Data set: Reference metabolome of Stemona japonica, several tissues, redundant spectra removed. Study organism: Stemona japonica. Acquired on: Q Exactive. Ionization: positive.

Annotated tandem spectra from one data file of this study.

{"Title": "F1", "Ce": 27.5, "ParentMz": 472.2180, "Charge": "1+", "MZ": [129.0700, 142.0777, 157.1013, 189.1274], "i": [4, 11, 5, 100], "annotation": ["C10H9+", "C11H10+•", "C12H13+", "C13H17O+"]}
ID: Formula C22H30O10 ([M+NH4]+), rings plus double bonds: 8. No structure assigned.

{"Title": "F2", "Ce": 27.5, "ParentMz": 472.2910, "Charge": "1+", "MZ": [55.0187, 55.0551, 57.0344, 59.0499, 67.0551, 71.0500, 79.0550, 81.0342, 81.0706, 83.0499, 83.0863, 91.0548, 93.0705, 95.0863, 97.0653, 105.0706, 107.0861, 109.1016, 119.0857, 123.0810, 135.1171, 145.1011, 163.1120, 173.1173, 209.1176, 229.1436, 283.1541, 437.2539], "i": [8, 18, 20, 7, 93, 9, 14, 7, 21, 8, 11, 12, 21, 8, 9, 8, 10, 76, 10, 7, 9, 12, 17, 28, 7, 99, 100, 79], "annotation": ["C3H3O+", "C4H7+", "C3H5O+", "C3H7O+", "C5H7+", "C4H7O+", "C6H7+", "C5H5O+", "C6H9+", "C5H7O+", "C6H11+", "C7H7+", "C7H9+", "C7H11+", "C6H9O+", "C8H9+", "C8H11+", "C8H13+", "C9H11+", "C8H11O+", "C10H15+", "C11H13+", "C11H15O+", "C9H17O3+", "C12H17O3+", "C12H21O4+", "C15H23O5+", "C24H37O7+"]}
ID: Likely formula C24H38O8 ([M+NH4]+, ion C24H42NO8+). Estimated probability 0.90.

{"Title": "F3", "Ce": 27.5, "ParentMz": 473.4567, "Charge": "1+", "MZ": [55.0551, 57.0708, 67.0551, 69.0707, 71.0864, 79.0549, 81.0706, 83.0862, 93.0704, 95.0861, 97.1017, 107.0860, 109.1015, 111.1171, 121.1014, 123.1169, 125.1327, 135.1172, 137.1323, 149.1328, 151.1481, 205.1222, 401.4142, 419.4245], "i": [33, 12, 67, 48, 7, 10, 98, 40, 8, 100, 47, 8, 55, 23, 7, 27, 7, 5, 11, 5, 6, 4, 55, 18], "annotation": ["C4H7+", "C4H9+", "C5H7+", "C5H9+", "C5H11+", "C6H7+", "C6H9+", "C6H11+", "C7H9+", "C7H11+", "C7H13+", "C8H11+", "C8H13+", "C8H15+", "C9H13+", "C9H15+", "C9H17+", "C10H15+", "C10H17+", "C11H17+", "C11H19+", "", "C29H53+", "C29H55O+"]}
ID: Likely formula C29H60O4 ([M+H]+, ion C29H61O4+). Likely class: Fatty Acyls. Estimated probability 0.95.

{"Title": "F4", "Ce": 27.5, "ParentMz": 474.1759, "Charge": "1+", "MZ": [69.0343, 71.0498, 83.0497, 99.0446, 125.0599, 127.0390, 153.0545, 155.0338, 194.0810, 216.0659, 220.0965, 246.1124, 248.1287, 258.1124, 278.1022, 286.1069, 292.1179, 294.1343, 314.1025, 315.1095, 346.1279, 360.1819, 372.1441, 398.1588, 404.1711, 414.1530, 442.1498, 474.1747], "i": [7, 6, 14, 11, 19, 19, 10, 12, 8, 9, 16, 37, 6, 7, 18, 11, 19, 11, 10, 16, 11, 9, 7, 6, 14, 8, 32, 100], "annotation": ["C4H5O+", "C4H7O+", "C5H7O+", "C5H7O2+", "C7H9O2+", "C6H7O3+", "C8H9O3+", "C7H7O4+", "C10H12NO3+", "C12H10NO3+", "C12H14NO3+", "C14H16NO3+", "C14H18NO3+", "C15H16NO3+", "C14H16NO5+", "C16H16NO4+", "C15H18NO5+", "C15H20NO5+", "C17H16NO5+", "C17H17NO5+•", "C18H20NO6+", "C20H26NO5+", "C20H22NO6+", "C22H24NO6+", "C21H26NO7+", "", "C23H24NO8+", "C24H28NO9+ precursor"]}
ID: Tentative composition C24H28NO9+. Estimated probability 0.60.

{"Title": "F5", "Ce": 27.5, "ParentMz": 474.1824, "Charge": "1+", "MZ": [57.0344, 61.0293, 69.0343, 73.0292, 81.0342, 85.0291, 86.0971, 87.0447, 91.0397, 97.0290, 99.0448, 109.0286, 115.0393, 127.0391, 133.0497, 145.0496, 163.0599, 180.0874, 195.0110, 259.0815, 277.0919], "i": [5, 5, 29, 5, 11, 81, 4, 22, 5, 27, 7, 9, 100, 48, 51, 47, 11, 6, 6, 13, 56], "annotation": ["C3H5O+", "C2H5O2+", "C4H5O+", "C3H5O2+", "C5H5O+", "C4H5O2+", "", "C4H7O2+", "C3H7O3+", "C5H5O2+", "C5H7O2+", "C6H5O2+", "C5H7O3+", "C6H7O3+", "C5H9O4+", "C6H9O4+", "C6H11O5+", "C6H14NO5+", "", "C11H15O7+", "C11H17O8+"]}
ID: Likely formula C17H28O14 ([M+NH4]+, ion C17H32NO14+). Likely class: Saccharolipids. Estimated probability 0.95.
Candidates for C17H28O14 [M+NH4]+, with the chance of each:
O=C(O)CCCC(=O)OCC1OC(OC2(CO)OC(CO)C(O)C2O)C(O)C(O)C1O 0.16
none of these 0.84

{"Title": "F6", "Ce": 27.5, "ParentMz": 474.1973, "Charge": "1+", "MZ": [69.0342, 81.0343, 85.0291, 87.0083, 97.0290, 105.0186, 107.0498, 109.0288, 127.0392, 135.0441, 145.0495, 149.0598, 153.0547, 159.0289, 173.0962, 191.1067], "i": [5, 6, 11, 6, 7, 4, 4, 5, 12, 8, 7, 20, 8, 4, 10, 100], "annotation": ["C4H5O+", "C5H5O+", "C4H5O2+", "C3H3O3+", "C5H5O2+", "C3H5O4+", "C7H7O+", "C6H5O2+", "C6H7O3+", "C8H7O2+", "C6H9O4+", "C9H9O2+", "C8H9O3+", "C6H7O5+", "C12H13O+", "C12H15O2+"]}
ID: Likely formula C21H28O11 ([M+NH4]+, ion C21H32NO11+). Estimated probability 0.97.

{"Title": "F7", "Ce": 27.5, "ParentMz": 474.1973, "Charge": "1+", "MZ": [145.1013, 155.0855, 158.0727, 173.0962, 191.1066], "i": [6, 74, 17, 100, 23], "annotation": ["C11H13+", "C12H11+", "C11H10O+•", "C12H13O+", "C12H15O2+"]}
ID: Best formula C21H28O11 as [M+NH4]+; not identified further.

{"Title": "F8", "Ce": 27.5, "ParentMz": 474.2328, "Charge": "1+", "MZ": [79.0549, 81.0706, 91.0548, 93.0704, 105.0702, 107.0859, 117.0702, 119.0858, 121.1014, 129.0701, 131.0856, 133.1012, 143.0856, 145.1012, 147.1168, 149.1326, 158.1090, 173.1325, 175.1482, 191.1430], "i": [5, 4, 10, 5, 13, 11, 6, 17, 12, 5, 20, 9, 10, 13, 7, 8, 10, 21, 14, 100], "annotation": ["C6H7+", "C6H9+", "C7H7+", "C7H9+", "C8H9+", "C8H11+", "C9H9+", "C9H11+", "C9H13+", "C10H9+", "C10H11+", "C10H13+", "C11H11+", "C11H13+", "C11H15+", "C11H17+", "", "C13H17+", "C13H19+", "C13H19O+"]}
ID: Likely formula C22H32O10 ([M+NH4]+, ion C22H36NO10+). Estimated probability 0.98.
